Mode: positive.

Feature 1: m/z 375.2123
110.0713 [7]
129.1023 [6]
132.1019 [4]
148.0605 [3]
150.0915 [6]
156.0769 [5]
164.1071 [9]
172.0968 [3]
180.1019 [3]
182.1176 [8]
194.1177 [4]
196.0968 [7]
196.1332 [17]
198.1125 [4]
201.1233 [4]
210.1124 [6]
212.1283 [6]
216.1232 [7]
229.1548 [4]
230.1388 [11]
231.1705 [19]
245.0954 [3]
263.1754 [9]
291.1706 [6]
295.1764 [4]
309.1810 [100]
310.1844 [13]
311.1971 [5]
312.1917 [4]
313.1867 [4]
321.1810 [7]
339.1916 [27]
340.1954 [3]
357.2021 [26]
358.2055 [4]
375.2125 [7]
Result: Ion C17H31N2O7+, likely [M+H]+ of C17H30N2O7; structure open. Elutes at 55 s.

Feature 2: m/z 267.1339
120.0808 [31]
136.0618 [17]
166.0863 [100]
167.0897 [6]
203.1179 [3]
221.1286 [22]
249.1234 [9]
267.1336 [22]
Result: Ion formula C13H19N2O4+; adduct and structure open. Class: Carboxylic acids and derivatives. Possibly formed in the source. Elutes at 57 s.

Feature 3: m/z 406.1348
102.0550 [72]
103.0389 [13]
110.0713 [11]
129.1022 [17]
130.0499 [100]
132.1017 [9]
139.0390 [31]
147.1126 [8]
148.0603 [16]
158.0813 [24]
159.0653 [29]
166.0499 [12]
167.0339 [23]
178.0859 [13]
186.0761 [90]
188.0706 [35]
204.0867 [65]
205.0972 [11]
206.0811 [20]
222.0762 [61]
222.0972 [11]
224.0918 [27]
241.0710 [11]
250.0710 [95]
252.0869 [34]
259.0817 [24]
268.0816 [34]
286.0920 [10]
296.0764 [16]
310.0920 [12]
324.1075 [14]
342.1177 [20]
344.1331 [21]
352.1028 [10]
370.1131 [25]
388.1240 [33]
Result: Ion formula C16H24NO11+; adduct and structure open. Class: Carboxylic acids and derivatives. Elutes at 60 s.

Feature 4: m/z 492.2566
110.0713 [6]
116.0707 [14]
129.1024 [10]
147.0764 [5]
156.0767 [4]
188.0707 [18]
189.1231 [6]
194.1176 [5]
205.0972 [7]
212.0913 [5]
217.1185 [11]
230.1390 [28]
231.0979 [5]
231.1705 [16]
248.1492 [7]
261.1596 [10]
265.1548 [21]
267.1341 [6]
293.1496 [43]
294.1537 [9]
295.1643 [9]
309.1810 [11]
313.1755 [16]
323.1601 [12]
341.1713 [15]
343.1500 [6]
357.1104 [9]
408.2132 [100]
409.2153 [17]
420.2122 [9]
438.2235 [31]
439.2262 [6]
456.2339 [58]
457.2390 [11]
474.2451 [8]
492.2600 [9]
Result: Ion C21H38N3O10+, likely [M+H]+ of C21H37N3O10; structure open. Class: Carboxylic acids and derivatives. Elutes at 63 s.

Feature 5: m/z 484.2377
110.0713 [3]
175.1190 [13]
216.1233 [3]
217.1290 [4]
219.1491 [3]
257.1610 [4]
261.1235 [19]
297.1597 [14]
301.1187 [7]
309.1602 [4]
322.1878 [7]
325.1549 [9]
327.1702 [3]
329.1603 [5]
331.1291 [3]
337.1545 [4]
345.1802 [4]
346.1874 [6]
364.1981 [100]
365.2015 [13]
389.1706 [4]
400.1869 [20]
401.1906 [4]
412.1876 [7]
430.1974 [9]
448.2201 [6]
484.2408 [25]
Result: No annotation. Elutes at 73 s.

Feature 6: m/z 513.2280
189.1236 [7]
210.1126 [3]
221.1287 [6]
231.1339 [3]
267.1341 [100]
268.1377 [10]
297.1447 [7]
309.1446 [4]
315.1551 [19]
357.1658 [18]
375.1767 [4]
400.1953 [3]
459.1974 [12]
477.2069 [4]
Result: Not annotated. Elutes at 78 s.

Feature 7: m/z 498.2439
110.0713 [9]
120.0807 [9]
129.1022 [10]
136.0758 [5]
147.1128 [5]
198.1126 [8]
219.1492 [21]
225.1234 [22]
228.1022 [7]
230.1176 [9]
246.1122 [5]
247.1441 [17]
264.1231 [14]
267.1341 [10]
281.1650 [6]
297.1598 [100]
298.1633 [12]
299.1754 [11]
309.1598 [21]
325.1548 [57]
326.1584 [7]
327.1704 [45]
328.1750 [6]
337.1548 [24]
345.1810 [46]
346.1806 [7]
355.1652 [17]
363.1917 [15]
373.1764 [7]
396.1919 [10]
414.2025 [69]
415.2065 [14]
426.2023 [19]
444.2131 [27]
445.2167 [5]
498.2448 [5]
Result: C24H37FN3O5S+ fits the precursor and fragments; [M+H]+ of C24H36FN3O5S. Structure not assigned. Elutes at 95 s.

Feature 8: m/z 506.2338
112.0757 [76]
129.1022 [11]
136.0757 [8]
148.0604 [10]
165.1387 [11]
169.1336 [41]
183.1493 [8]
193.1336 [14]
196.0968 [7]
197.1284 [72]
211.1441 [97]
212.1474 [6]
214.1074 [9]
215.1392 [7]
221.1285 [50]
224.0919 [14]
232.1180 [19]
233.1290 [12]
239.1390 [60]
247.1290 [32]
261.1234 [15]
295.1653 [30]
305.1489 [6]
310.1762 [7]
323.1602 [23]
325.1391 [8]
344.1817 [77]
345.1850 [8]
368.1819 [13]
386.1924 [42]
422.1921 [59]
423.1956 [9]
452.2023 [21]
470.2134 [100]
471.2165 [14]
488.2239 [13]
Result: Ion C21H36N3O11+, likely [M+H]+ of C21H35N3O11; structure open. Elutes at 104 s.

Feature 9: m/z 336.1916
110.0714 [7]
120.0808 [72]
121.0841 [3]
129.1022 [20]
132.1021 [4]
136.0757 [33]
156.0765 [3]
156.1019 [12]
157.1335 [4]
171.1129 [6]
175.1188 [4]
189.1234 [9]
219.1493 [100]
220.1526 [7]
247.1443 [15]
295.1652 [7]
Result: Ion C17H26N3O4+, likely [M+H]+ of C17H25N3O4; structure open. Elutes at 107 s.

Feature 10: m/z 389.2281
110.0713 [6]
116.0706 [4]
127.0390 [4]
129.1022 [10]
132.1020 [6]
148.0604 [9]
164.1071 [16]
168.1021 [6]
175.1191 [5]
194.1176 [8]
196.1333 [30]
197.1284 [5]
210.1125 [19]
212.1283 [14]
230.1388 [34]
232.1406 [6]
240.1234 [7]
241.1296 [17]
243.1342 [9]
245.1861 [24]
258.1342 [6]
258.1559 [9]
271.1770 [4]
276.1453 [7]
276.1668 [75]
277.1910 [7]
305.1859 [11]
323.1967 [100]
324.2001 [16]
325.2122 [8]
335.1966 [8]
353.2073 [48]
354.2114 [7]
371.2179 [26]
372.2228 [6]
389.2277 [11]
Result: Ion C18H33N2O7+, likely [M+H]+ of C18H32N2O7; structure open. Elutes at 113 s.

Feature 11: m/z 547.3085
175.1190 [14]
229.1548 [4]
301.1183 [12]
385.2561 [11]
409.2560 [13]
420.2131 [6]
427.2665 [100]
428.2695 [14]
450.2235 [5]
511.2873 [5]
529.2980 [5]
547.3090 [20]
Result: Unassigned. Elutes at 114 s.

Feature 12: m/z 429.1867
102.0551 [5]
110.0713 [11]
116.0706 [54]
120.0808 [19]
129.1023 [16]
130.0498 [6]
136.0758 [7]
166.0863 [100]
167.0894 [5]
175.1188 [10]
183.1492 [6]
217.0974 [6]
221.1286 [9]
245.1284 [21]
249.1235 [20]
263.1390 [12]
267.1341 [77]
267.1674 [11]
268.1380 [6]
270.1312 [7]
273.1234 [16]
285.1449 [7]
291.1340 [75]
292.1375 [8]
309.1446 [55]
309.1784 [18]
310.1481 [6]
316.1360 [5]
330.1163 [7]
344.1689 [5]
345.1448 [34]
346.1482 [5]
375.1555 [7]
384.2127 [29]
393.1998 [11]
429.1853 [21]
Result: Ion C19H29N2O9+, likely [M+H]+ of C19H28N2O9; structure open. Elutes at 115 s.

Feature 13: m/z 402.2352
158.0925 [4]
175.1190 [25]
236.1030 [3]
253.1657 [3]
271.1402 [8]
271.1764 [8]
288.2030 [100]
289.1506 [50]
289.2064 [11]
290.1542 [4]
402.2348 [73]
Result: Tentative composition C17H32N5O6+. Elutes at 128 s.

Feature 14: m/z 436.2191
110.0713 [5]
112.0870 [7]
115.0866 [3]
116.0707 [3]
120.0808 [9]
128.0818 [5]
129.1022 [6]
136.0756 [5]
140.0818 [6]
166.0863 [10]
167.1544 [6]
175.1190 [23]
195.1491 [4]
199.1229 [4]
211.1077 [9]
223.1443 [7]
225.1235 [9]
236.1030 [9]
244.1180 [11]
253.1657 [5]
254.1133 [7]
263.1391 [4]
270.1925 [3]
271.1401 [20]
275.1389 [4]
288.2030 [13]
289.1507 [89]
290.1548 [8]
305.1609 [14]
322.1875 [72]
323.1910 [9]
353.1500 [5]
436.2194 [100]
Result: Ion C20H30N5O6+, likely [M+H]+ of C20H29N5O6; structure open. Elutes at 140 s.

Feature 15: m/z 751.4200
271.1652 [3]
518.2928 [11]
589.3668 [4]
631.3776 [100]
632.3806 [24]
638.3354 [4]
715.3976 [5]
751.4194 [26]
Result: Formula C41H51FN10O3 ([M+H]+), rings plus double bonds: 21. No structure assigned. Elutes at 144 s.

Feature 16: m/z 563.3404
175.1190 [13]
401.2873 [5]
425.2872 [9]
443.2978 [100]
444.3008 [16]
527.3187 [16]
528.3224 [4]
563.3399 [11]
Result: Unassigned. Elutes at 147 s.

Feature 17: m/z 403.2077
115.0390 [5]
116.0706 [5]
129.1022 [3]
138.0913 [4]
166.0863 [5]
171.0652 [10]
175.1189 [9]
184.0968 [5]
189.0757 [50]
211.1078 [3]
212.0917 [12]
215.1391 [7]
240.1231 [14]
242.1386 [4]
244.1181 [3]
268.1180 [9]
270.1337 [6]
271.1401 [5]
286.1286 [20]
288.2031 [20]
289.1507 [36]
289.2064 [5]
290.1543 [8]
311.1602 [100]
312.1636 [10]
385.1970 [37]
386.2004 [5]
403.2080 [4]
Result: Ion C18H31N2O8+, likely [M+H]+ of C18H30N2O8; structure open. Class: Carboxylic acids and derivatives. Elutes at 148 s.

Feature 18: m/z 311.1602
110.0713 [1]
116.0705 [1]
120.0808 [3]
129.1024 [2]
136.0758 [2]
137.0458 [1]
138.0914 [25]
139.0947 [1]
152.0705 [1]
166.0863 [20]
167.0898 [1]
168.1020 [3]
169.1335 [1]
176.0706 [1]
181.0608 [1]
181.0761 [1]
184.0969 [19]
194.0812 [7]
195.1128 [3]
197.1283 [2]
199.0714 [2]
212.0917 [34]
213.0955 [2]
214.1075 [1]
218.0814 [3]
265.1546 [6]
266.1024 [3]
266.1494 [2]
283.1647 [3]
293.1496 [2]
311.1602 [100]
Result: Ion formula C15H23N2O5+; adduct and structure open. Elutes at 149 s.

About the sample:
MS platform: Q Exactive
Extract: methanol-water (1:1)
Run type: medium control
Method: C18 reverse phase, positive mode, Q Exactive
Data set: Populus trees 153 microbial isolates
